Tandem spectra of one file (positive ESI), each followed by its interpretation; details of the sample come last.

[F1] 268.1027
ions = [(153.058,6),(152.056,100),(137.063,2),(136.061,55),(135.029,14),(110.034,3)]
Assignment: Likely formula C10H13N5O4 ([M+H]+, ion C10H14N5O4+). Confidence 0.97. RT 32 s.
Peaks: m/z 152.056 C5H6N5O+; m/z 136.061 C5H6N5+; m/z 135.029 C5H3N4O+
Ranked candidates for C10H13N5O4 [M+H]+: 0.20 2'-Deoxyguanosine, N=c1nc(O)c2ncn(C3CC(O)C(CO)O3)c2[nH]1; 0.06 Nc1nc(=O)c2ncn(C3OC(CO)CC3O)c2[nH]1; 0.04 Oxetanocin G, N=c1nc(O)c2ncn(C3OC(CO)C3CO)c2[nH]1; 0.70 other

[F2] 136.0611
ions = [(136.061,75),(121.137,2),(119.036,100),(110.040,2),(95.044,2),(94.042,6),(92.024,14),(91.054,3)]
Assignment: The ion is C5H6N5+. Confidence 1.00. Co-elutes with F1, which gives this ion as a fragment: possibly formed in the source. RT 32 s.
Peaks: m/z 136.061 C5H6N5+ (precursor); m/z 119.036 C5H3N4+ (NH3 lost); m/z 92.024 C4H2N3+ (CH4N2 lost)

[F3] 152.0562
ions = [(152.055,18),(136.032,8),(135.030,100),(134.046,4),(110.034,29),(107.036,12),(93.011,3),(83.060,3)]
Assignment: The ion is C5H6N5O+. Likely class: Imidazopyrimidines. Confidence 1.00. RT 32 s.
Peaks: m/z 152.055 C5H6N5O+ (precursor); m/z 135.030 C5H3N4O+ (NH3 lost); m/z 134.046 C5H4N5+ (H2O lost); m/z 110.034 C4H4N3O+ (CH2N2 lost); m/z 107.036 C4H3N4+ (CH3NO lost)

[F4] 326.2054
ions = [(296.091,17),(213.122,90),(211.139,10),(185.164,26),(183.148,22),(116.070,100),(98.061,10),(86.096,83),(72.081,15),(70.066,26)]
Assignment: Likely formula C16H27N3O4 ([M+H]+, ion C16H28N3O4+). Confidence 0.93. RT 111 s.
Peaks: m/z 213.122 C10H17N2O3+; m/z 185.164 C10H21N2O+; m/z 183.148 C10H19N2O+; m/z 116.070 C5H10NO2+; m/z 98.061 C5H8NO+; m/z 86.096 C5H12N+; m/z 72.081 C4H10N+; m/z 70.066 C4H8N+
Ranked candidates for C16H27N3O4 [M+H]+: 0.12 Ile-Pro-Pro, CCC(C)C(N)C(=O)N1CCCC1C(=O)N1CCCC1C(=O)O; 0.11 Leu-Pro-Pro, CC(C)CC(N)C(=O)N1CCCC1C(=O)N1CCCC1C(=O)O; 0.77 other

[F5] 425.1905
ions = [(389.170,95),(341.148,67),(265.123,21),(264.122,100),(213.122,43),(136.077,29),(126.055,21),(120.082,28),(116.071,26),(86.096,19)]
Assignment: Likely formula C20H28N2O8 ([M+H]+, ion C20H29N2O8+). Likely class: Carboxylic acids and derivatives. Confidence 0.93. RT 128 s.
Peaks: m/z 389.170 C20H25N2O6+ (2 H2O lost); m/z 341.148 C19H21N2O4+ (CH8O4 lost); m/z 264.122 C14H18NO4+; m/z 213.122 C10H17N2O3+; m/z 126.055 C6H8NO2+; m/z 116.071 C5H10NO2+; m/z 86.096 C5H12N+
Ranked candidates for C20H28N2O8 [M+H]+: 0.19 O=C(CNC(Cc1ccccc1)C(=O)N1CCCC1C(=O)O)C(O)C(O)C(O)CO (in silico); 0.04 O=C(O)C1CCCN1C(=O)C(Cc1ccccc1)NCC1(O)OC(CO)C(O)C1O (in silico); 0.77 other

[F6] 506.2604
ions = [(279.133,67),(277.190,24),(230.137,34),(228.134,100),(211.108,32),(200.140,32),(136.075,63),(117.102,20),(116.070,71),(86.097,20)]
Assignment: Likely formula C24H35N5O7 ([M+H]+, ion C24H36N5O7+). Confidence 0.94. RT 137 s.
Peaks: m/z 279.133 C14H19N2O4+; m/z 277.190 C16H25N2O2+; m/z 228.134 C10H18N3O3+; m/z 211.108 C10H15N2O3+; m/z 200.140 C9H18N3O2+; m/z 136.075 C8H10NO+; m/z 117.102 C5H13N2O+; m/z 116.070 C5H10NO2+; m/z 86.097 C5H12N+
Ranked candidates for C24H35N5O7 [M+H]+: 0.22 CC(C)C(N)C(=O)NC(CCC(N)=O)C(=O)NC(Cc1ccc(O)cc1)C(=O)N1CCCC1C(=O)O (in silico); 0.78 other

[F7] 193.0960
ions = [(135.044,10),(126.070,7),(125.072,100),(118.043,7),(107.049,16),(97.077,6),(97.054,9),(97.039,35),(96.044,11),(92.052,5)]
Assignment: The ion is C10H13N2O2+. Confidence 0.99. RT 140 s.
Peaks: m/z 135.044 C8H7O2+ (C2H6N2 lost); m/z 125.072 C6H9N2O+ (C4H4O lost); m/z 107.049 C7H7O+ (C3H6N2O lost); m/z 97.077 C5H9N2+ (C5H4O2 lost); m/z 97.039 C4H5N2O+ (C6H8O lost); m/z 96.044 C5H6NO+ (C5H7NO lost)
Ranked candidates for C10H12N2O2 [M+H]+: 0.45 Azetidomonamide B, CC=CC(=O)NC1=CC(=O)C2CCN12; 0.55 other

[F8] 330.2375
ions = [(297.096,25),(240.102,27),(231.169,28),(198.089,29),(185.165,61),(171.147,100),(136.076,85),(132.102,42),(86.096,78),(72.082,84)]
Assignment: Likely formula C16H31N3O4 ([M+H]+, ion C16H32N3O4+). Confidence 0.95. RT 143 s.
Peaks: m/z 231.169 C11H23N2O3+ (C5H9NO lost); m/z 185.165 C10H21N2O+; m/z 171.147 C9H19N2O+; m/z 136.076 C8H10NO+; m/z 132.102 C6H14NO2+; m/z 86.096 C5H12N+; m/z 72.082 C4H10N+

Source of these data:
Sample origin: Pseudomonas aeruginosa
Mass spectrometer: impact
Preparation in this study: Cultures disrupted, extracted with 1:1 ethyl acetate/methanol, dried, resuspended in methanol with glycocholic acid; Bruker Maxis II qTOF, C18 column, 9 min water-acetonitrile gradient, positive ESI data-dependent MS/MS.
Sample: medium: Soothill artificial sputum medium; time: 72 h; strain: PAO1; porcine gastric mucin % w/v: 0.5; setting: static 24-well plate, 37 C
Data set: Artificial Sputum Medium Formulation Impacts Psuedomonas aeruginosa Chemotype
Tags: artificial sputum medium, ASM, Biofilm
